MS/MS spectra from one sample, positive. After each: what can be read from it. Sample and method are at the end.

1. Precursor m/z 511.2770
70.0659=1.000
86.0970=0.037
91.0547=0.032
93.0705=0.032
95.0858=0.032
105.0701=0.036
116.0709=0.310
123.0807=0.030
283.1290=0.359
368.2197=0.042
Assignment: No confident match or formula. Retention 652 s.

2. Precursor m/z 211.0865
70.0658=0.019
86.0970=0.026
98.0605=0.011
167.0603=0.007 "C11H7N2+ (C2H4O lost)"
169.0760=0.125 "C11H9N2+ (C2H2O lost)"
183.1490=0.006
185.0710=0.023 "C11H9N2O+ (C2H2 lost)"
193.0761=0.150 "C13H9N2+ (H2O lost)"
211.0866=1.000 "C13H11N2O+ precursor"
Assignment: C13H10N2O, seen as [M+H]+; assigned to 1-acetyl beta carboline, CC(=O)c1nccc2c1[nH]c1ccccc12. Class: Harmala alkaloids. Retention 653 s.
Candidates for C13H10N2O [M+H]+, with the chance of each: 1-acetyl beta carboline, CC(=O)c1nccc2c1[nH]c1ccccc12 0.92 | other 0.08

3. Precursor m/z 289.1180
70.0658=0.050 "C4H8N+"
72.0816=0.075 "C4H10N+"
79.0548=0.094 "C6H7+"
86.0971=0.042 "C5H12N+"
91.0548=0.039 "C7H7+"
93.0705=0.057 "C7H9+"
103.0547=0.227 "C8H7+"
105.0703=0.052 "C8H9+"
107.0494=0.121 "C7H7O+"
121.0654=0.038 "C8H9O+"
121.1016=0.053 "C9H13+"
131.0493=0.100 "C9H7O+"
141.0659=0.456 "C6H9N2O2+"
144.0447=0.047 "C9H6NO+"
176.0660=0.087
243.1120=0.046
248.0509=0.073
289.1183=1.000 "C15H17N2O4+ precursor"
Assignment: Best formula C15H16N2O4 as [M+H]+; not identified further. Retention 653 s.

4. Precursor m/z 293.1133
81.0705=0.096 "C6H9+"
91.0550=0.078 "C7H7+"
95.0496=0.132 "C6H7O+"
107.0859=0.076 "C8H11+"
123.0803=0.118 "C8H11O+"
130.0653=0.767 "C9H8N+"
132.0446=0.108 "C8H6NO+"
147.0917=0.206 "C9H11N2+"
158.0601=0.731 "C10H8NO+"
201.1024=0.601 "C12H13N2O+ (C2H4O4 lost)"
206.0698=0.136 "C10H10N2O3+•"
209.1168=0.130 "C12H17O3+ (C2N2O2 lost)"
224.0809=0.133
229.0858=0.083
233.0806=0.448 "C13H13O4+ (CH4N2O lost)"
237.1116=0.189
247.1081=1.000 "C13H15N2O3+ (CH2O2 lost)"
275.2005=0.108
Assignment: Ion C14H17N2O5+; neutral C14H16N2O5, RDBE 8; structure open. Retention 655 s.

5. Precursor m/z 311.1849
80.0500=0.041
91.0547=0.109 "C7H7+"
111.0444=0.119 "C6H7O2+"
125.0600=0.050 "C7H9O2+"
134.0602=0.039
136.1120=0.060
152.0705=0.093
153.0546=0.160 "C8H9O3+"
181.0498=0.043 "C9H9O4+"
181.1224=0.080 "C11H17O2+"
191.1064=0.090 "C12H15O2+"
209.1172=1.000 "C12H17O3+"
224.1279=0.038
237.1120=0.705 "C13H17O4+ (C4H10O lost)"
255.1225=0.163 "C13H19O5+ (C4H8 lost)"
265.1548=0.188
293.1761=0.067 "C17H25O4+ (H2O lost)"
311.1858=0.051 "C17H27O5+ precursor"
Assignment: The ion is C17H27O5+. Retention 655 s.

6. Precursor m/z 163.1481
79.0548=0.174 "C6H7+ (C6H12 lost)"
81.0704=0.434 "C6H9+ (C6H10 lost)"
83.0861=0.109 "C6H11+ (C6H8 lost)"
91.0546=0.041 "C7H7+ (C5H12 lost)"
93.0703=0.322 "C7H9+ (C5H10 lost)"
95.0859=0.423 "C7H11+ (C5H8 lost)"
105.0702=0.026
107.0858=0.758 "C8H11+ (C4H8 lost)"
109.1014=0.023
121.1013=0.302 "C9H13+ (C3H6 lost)"
135.1168=0.116 "C10H15+ (C2H4 lost)"
163.1480=1.000 "C12H19+ precursor"
Assignment: The ion is C12H19+. Retention 659 s.

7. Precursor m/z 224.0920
95.0134=0.055
103.0547=0.045 "C8H7+"
105.0703=0.079 "C8H9+"
113.9640=0.033
114.0667=0.049
117.0576=0.035
120.0448=0.049
124.0396=0.069
132.0809=0.742 "C9H10N+ (C2H4O4 lost)"
132.9588=0.040
141.9586=0.031
150.0917=0.062 "C9H12NO+ (C2H2O3 lost)"
155.9748=0.116
177.9566=0.064
178.0324=0.031
178.0863=1.000 "C10H12NO2+ (CH2O2 lost)"
200.9721=0.056
224.0925=0.109 "C11H14NO4+ precursor"
Assignment: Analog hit: a known compound | CC(C)CC(NC(Cc1ccccc1)C(=O)O)C(=O)O | [M+H]+ | delta -56.0626 | -C4H8. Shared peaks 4, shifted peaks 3. Formula C11H13NO4, [M+H]+. The scaffold is a hypothesis. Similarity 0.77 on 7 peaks. Retention 663 s.

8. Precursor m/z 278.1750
97.1017=0.035 "C7H13+"
107.0495=0.045 "C7H7O+"
120.0809=0.011
121.1013=0.011
140.0343=0.360 "C6H6NO3+"
149.0599=0.011
154.0499=0.118 "C7H8NO3+"
166.0864=0.046 "C9H12NO2+"
168.0656=0.032 "C8H10NO3+"
180.0656=0.014
182.0810=0.047 "C9H12NO3+ (C7H12 lost)"
208.0970=0.055 "C11H14NO3+ (C5H10 lost)"
232.0973=0.015
278.1755=1.000 "C16H24NO3+ precursor"
Assignment: C16H24NO3+; most likely C16H23NO3 as [M+H]+. No structure assigned. Retention 665 s.
Candidates for C16H23NO3 [M+H]+, with the chance of each: Cordypyridone B, C=CC1(C)CC(C)CC(C)C1c1c(O)ccn(O)c1=O 0.16 | CC1CC(C)C2c3c(ccn(O)c3=O)OC(C)C2(C)C1 0.16 | C=CCC1CC(C)CC(C)C1c1c(O)ccn(O)c1=O 0.12 | Hypocrellutin A, CC1CC(C)C2c3c(ccn(O)c3=O)OC(C)(C1)C2C 0.10 | other 0.46

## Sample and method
Organism: Streptomyces cattleya
Acquired on: Q Exactive
Sample: genotype: wild type; extract: PBS; medium: R5A
Dataset: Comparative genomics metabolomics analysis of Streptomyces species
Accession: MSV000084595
